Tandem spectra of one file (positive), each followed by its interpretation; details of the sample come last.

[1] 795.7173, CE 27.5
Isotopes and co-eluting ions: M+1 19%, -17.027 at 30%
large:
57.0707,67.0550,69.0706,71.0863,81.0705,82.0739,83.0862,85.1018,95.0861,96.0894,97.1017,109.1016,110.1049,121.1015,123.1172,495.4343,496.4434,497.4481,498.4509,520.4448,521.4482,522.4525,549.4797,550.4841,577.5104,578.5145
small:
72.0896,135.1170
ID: Ion formula C48H95N2O6+; adduct and structure open. This ion alone may not settle the call. Retention 18.8 min.
Assigned peaks: 57.0707: C4H9+ | 67.0550: C5H7+ | 69.0706: C5H9+ | 71.0863: C5H11+ | 81.0705: C6H9+ | 83.0862: C6H11+ | 85.1018: C6H13+ | 95.0861: C7H11+ | 97.1017: C7H13+ | 109.1016: C8H13+ | 123.1172: C9H15+ | 522.4525: C32H60NO4+ | 550.4841: C34H64NO4+ | 577.5104: C36H67NO4+•

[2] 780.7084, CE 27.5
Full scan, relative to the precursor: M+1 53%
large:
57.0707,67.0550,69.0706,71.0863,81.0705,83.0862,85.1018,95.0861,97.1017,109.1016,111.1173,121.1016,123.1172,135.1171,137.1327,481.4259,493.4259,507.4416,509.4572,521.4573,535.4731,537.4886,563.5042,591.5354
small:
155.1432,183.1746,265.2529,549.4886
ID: [M+NH4]+ of TG 45:1, C48H90O6 (rule-based lipid annotation). Retention 18.8 min.
Assigned peaks: 57.0707: C4H9+ | 67.0550: C5H7+ | 69.0706: C5H9+ | 71.0863: C5H11+ | 81.0705: C6H9+ | 83.0862: C6H11+ | 85.1018: C6H13+ | 95.0861: C7H11+ | 97.1017: C7H13+ | 109.1016: C8H13+ | 111.1173: C8H15+ | 123.1172: C9H15+ | 137.1327: C10H17+ | 155.1432: C10H19O+ | 183.1746: C12H23O+ | 265.2529: C18H33O+ | 481.4259: C30H57O4+ | 493.4259: C31H57O4+ | 507.4416: C32H59O4+ | 509.4572: C32H61O4+ | 521.4573: C33H61O4+ | 535.4731: C34H63O4+ | 537.4886: C34H65O4+ | 549.4886: C35H65O4+ | 563.5042: C36H67O4+ | 591.5354: C38H71O4+

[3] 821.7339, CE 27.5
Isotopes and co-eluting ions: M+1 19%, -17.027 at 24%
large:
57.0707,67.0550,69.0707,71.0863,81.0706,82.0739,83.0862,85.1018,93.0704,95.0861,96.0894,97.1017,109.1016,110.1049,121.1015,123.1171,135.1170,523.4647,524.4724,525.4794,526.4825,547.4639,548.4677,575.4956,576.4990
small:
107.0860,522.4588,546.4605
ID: Ion formula C50H97N2O6+; adduct and structure open. This ion alone may not settle the call. Retention 18.8 min.
Assigned peaks: 57.0707: C4H9+ | 67.0550: C5H7+ | 69.0707: C5H9+ | 71.0863: C5H11+ | 81.0706: C6H9+ | 83.0862: C6H11+ | 85.1018: C6H13+ | 93.0704: C7H9+ | 95.0861: C7H11+ | 97.1017: C7H13+ | 107.0860: C8H11+ | 109.1016: C8H13+ | 123.1171: C9H15+ | 548.4677: C34H62NO4+ | 576.4990: C36H66NO4+

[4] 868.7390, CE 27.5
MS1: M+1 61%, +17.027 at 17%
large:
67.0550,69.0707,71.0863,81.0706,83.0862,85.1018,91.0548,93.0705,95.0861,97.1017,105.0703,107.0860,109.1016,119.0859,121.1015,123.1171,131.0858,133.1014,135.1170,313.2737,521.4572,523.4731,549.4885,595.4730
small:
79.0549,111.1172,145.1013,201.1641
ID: Likely formula C55H94O6 ([M+NH4]+, ion C55H98NO6+). Likely class: Glycerolipids. Retention 18.8 min.
Assigned peaks: 67.0550: C5H7+ | 69.0707: C5H9+ | 71.0863: C5H11+ | 79.0549: C6H7+ | 81.0706: C6H9+ | 83.0862: C6H11+ | 85.1018: C6H13+ | 91.0548: C7H7+ | 93.0705: C7H9+ | 95.0861: C7H11+ | 97.1017: C7H13+ | 105.0703: C8H9+ | 107.0860: C8H11+ | 109.1016: C8H13+ | 111.1172: C8H15+ | 119.0859: C9H11+ | 123.1171: C9H15+ | 131.0858: C10H11+ | 133.1014: C10H13+ | 145.1013: C11H13+ | 201.1641: C15H21+ | 521.4572: C33H61O4+ | 523.4731: C33H63O4+ | 549.4885: C35H65O4+ | 595.4730: C39H63O4+

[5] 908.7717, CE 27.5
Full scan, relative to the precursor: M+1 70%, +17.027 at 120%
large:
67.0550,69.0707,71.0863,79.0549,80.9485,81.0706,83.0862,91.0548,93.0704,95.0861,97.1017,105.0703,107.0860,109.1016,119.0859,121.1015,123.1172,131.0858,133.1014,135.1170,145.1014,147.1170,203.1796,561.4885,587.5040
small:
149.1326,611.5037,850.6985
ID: [M+NH4]+ of TG 55:7, C58H98O6 (rule-based lipid annotation). Retention 18.8 min.
Assigned peaks: 67.0550: C5H7+ | 69.0707: C5H9+ | 71.0863: C5H11+ | 79.0549: C6H7+ | 81.0706: C6H9+ | 83.0862: C6H11+ | 91.0548: C7H7+ | 93.0704: C7H9+ | 95.0861: C7H11+ | 97.1017: C7H13+ | 105.0703: C8H9+ | 107.0860: C8H11+ | 109.1016: C8H13+ | 119.0859: C9H11+ | 123.1172: C9H15+ | 131.0858: C10H11+ | 133.1014: C10H13+ | 145.1014: C11H13+ | 147.1170: C11H15+ | 149.1326: C11H17+ | 203.1796: C15H23+ | 561.4885: C36H65O4+ | 587.5040: C38H67O4+ | 611.5037: C40H67O4+ | 850.6985: C54H92NO6+ (loss of C4H10)

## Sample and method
Organism: Homo sapiens
MS platform: Thermo Q Exactive Orbitrap
Study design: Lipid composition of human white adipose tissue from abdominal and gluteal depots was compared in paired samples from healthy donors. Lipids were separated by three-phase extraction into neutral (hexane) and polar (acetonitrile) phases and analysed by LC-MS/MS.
This injection: extract: hexane phase (neutral lipids); material: adipose tissue; clinical group: healthy; extraction phase: HEX; chromatography: Reversed phase; Thermo Accucore C18 (150 x 2.1mm,2.6um)
Data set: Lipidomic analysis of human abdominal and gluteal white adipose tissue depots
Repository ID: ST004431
